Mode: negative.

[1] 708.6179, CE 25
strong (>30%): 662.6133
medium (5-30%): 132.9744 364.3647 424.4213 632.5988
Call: The ion is C43H82NO6-. Confidence 0.97. RT = 12.5 min.
Annotated peaks: m/z 662.6133 C42H80NO4- (loss of CH2O2)

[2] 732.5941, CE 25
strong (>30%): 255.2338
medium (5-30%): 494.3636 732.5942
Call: The ion is C41H83NO7P-. Confidence 1.00. RT = 12.4 min.
Annotated peaks: m/z 732.5942 C41H83NO7P- precursor; m/z 494.3636 C25H53NO6P-; m/z 255.2338 C16H31O2-

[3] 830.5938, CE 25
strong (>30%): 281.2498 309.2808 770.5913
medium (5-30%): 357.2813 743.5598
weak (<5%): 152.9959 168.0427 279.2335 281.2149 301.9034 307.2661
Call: The ion is C45H85NO10P-. Confidence 0.98. RT = 12.5 min.
Annotated peaks: m/z 357.2813 C24H37O2-; m/z 309.2808 C20H37O2-; m/z 307.2661 C20H35O2-; m/z 281.2498 C18H33O2-; m/z 168.0427 C4H11NO4P-

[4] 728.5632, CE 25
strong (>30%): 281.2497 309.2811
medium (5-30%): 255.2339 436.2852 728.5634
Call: The ion is C41H79NO7P-. Confidence 1.00. RT = 12.5 min.
Annotated peaks: m/z 728.5634 C41H79NO7P- precursor; m/z 436.2852 C21H43NO6P-; m/z 309.2811 C20H37O2-; m/z 281.2497 C18H33O2-; m/z 255.2339 C16H31O2-

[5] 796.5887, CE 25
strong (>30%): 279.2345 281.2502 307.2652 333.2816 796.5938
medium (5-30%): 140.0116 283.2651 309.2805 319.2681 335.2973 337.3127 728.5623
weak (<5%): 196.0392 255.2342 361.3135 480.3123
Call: Lipid: PE 40:3 (C45H84NO8P, [M-H]-). Sum composition; the individual chains are not resolved. RT = 12.4 min.
Annotated peaks: m/z 796.5938 C45H83NO8P- precursor; m/z 728.5623 C41H79NO7P- (loss of C4H4O); m/z 337.3127 C22H41O2-; m/z 335.2973 C22H39O2-; m/z 333.2816 C22H37O2-; m/z 309.2805 C20H37O2-; m/z 307.2652 C20H35O2-; m/z 283.2651 C18H35O2-; m/z 281.2502 C18H33O2-; m/z 279.2345 C18H31O2-; m/z 255.2342 C16H31O2-; m/z 196.0392 C5H11NO5P-; m/z 140.0116 C2H7NO4P-

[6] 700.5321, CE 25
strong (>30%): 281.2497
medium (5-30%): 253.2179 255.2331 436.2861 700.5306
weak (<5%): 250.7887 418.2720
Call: C39H75NO7P-; most likely C39H76NO7P as [M-H]-. No structure assigned. Confidence 0.98. RT = 12.4 min.
Annotated peaks: m/z 700.5306 C39H75NO7P- precursor; m/z 436.2861 C21H43NO6P-; m/z 281.2497 C18H33O2-; m/z 255.2331 C16H31O2-; m/z 253.2179 C16H29O2-

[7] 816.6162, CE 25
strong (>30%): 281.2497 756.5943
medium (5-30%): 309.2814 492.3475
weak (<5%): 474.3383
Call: C45H87NO9P-; most likely C44H86NO7P as [M+HCOO]-. No structure assigned. Confidence 0.98. RT = 12.4 min.
Annotated peaks: m/z 756.5943 C43H83NO7P- (loss of C2H4O2); m/z 492.3475 C25H51NO6P-; m/z 309.2814 C20H37O2-; m/z 281.2497 C18H33O2-

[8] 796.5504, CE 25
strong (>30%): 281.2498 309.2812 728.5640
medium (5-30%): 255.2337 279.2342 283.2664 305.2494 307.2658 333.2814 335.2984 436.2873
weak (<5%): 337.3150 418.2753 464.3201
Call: The ion is C42H80NNaO9P-. Another ion of the same compound would help confirm this. Confidence 0.97. RT = 12.5 min.
Annotated peaks: m/z 728.5640 C41H79NO7P- (loss of CHNaO2); m/z 436.2873 C28H38NO3-; m/z 333.2814 C22H37O2-; m/z 309.2812 C20H37O2-; m/z 307.2658 C20H35O2-; m/z 305.2494 C20H33O2-; m/z 281.2498 C18H33O2-; m/z 279.2342 C18H31O2-; m/z 255.2337 C16H31O2-

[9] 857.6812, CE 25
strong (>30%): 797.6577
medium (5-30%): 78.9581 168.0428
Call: Level 3: SM 42:2;O2 | C47H93N2O6P | [M+HCOO]-. RT = 12.5 min.
Annotated peaks: m/z 797.6577 C46H90N2O6P- (loss of C2H4O2); m/z 168.0428 C4H11NO4P-

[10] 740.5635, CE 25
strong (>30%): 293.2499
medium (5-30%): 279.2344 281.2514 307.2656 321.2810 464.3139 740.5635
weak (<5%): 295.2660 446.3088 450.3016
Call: C42H79NO7P-; most likely C42H80NO7P as [M-H]-. No structure assigned. Confidence 0.98. RT = 12.4 min.
Annotated peaks: m/z 740.5635 C42H79NO7P- precursor; m/z 321.2810 C21H37O2-; m/z 307.2656 C20H35O2-; m/z 293.2499 C19H33O2-; m/z 279.2344 C18H31O2-

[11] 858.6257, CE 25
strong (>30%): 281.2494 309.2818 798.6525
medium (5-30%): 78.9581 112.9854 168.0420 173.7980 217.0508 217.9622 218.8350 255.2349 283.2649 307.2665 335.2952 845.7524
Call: The ion is C47H89NO10P-. Confidence 0.94. RT = 12.5 min.
Annotated peaks: m/z 309.2818 C20H37O2-; m/z 283.2649 C18H35O2-; m/z 281.2494 C18H33O2-; m/z 217.0508 C12H9O4-

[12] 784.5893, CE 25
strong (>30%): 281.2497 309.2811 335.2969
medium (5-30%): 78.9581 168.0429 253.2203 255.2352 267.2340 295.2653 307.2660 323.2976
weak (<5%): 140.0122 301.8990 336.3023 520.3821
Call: Fragments are those of a phosphatidylethanolamine. Mass fits PE 39:2, C44H84NO8P, as [M-H]-. RT = 12.5 min.
Annotated peaks: m/z 335.2969 C22H39O2-; m/z 323.2976 C21H39O2-; m/z 309.2811 C20H37O2-; m/z 307.2660 C20H35O2-; m/z 295.2653 C19H35O2-; m/z 281.2497 C18H33O2-; m/z 267.2340 C17H31O2-; m/z 168.0429 C4H11NO4P-

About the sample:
Source: Homo sapiens
Mass spectrometer: ABI Sciex 6600 TripleTOF
Strain: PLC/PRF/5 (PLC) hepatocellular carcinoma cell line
Genotype: wild type
Material: Cultured cells
Sample metadata: chromatography: HILIC; ACQUITY UPLC BEH Amide (100 x 2.1mm,1.7um)
Project: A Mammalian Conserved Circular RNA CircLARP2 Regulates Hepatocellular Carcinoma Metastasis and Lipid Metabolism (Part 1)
